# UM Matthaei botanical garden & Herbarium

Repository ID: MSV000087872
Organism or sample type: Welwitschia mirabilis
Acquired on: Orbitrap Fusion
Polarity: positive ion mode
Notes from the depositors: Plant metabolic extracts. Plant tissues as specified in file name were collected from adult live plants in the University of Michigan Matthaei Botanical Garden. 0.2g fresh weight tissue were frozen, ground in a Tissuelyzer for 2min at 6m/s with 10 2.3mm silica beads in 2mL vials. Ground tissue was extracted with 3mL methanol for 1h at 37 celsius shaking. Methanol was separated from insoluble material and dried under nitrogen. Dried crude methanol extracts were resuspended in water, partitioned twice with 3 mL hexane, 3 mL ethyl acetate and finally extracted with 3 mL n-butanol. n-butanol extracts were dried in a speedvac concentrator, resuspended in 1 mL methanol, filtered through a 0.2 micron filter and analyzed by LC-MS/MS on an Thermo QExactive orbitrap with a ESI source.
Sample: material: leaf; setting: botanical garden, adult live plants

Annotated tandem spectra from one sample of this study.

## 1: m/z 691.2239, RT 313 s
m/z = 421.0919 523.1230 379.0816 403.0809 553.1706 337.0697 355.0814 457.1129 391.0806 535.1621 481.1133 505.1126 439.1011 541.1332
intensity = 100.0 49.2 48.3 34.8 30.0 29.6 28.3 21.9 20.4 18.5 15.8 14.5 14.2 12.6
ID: C33H39O16+; most likely C33H38O16 as [M+H]+. No structure assigned. Class: Flavonoids. Estimated probability 0.99.
Assigned peaks: 337.0697: C19H13O6+; 355.0814: C19H15O7+; 379.0816: C21H15O7+; 391.0806: C22H15O7+; 421.0919: C23H17O8+; 439.1011: C23H19O9+; 457.1129: C23H21O10+; 481.1133: C25H21O10+; 541.1332: C27H25O12+; 553.1706: C29H29O11+

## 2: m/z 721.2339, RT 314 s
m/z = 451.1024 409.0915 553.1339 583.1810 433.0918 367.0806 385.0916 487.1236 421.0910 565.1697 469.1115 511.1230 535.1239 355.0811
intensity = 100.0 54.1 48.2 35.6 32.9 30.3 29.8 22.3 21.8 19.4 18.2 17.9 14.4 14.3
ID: C34H41O17+; most likely C34H40O17 as [M+H]+. No structure assigned. Estimated probability 0.99.
Assigned peaks: 355.0811: C19H15O7+; 367.0806: C20H15O7+; 385.0916: C20H17O8+; 409.0915: C22H17O8+; 421.0910: C23H17O8+; 451.1024: C24H19O9+; 469.1115: C24H21O10+; 487.1236: C24H23O11+; 511.1230: C26H23O11+; 583.1810: C30H31O12+

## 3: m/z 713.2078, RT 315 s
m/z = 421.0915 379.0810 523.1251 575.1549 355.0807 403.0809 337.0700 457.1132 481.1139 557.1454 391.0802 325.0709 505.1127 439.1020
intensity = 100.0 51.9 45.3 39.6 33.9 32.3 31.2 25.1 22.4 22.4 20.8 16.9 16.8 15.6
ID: C33H38NaO16+; most likely C33H38O16 as [M+Na]+. No structure assigned. Another ion of the same compound would help confirm this. Estimated probability 0.91.
Assigned peaks: 325.0709: C18H13O6+; 481.1139: C25H21O10+; 505.1127: C25H22NaO10+
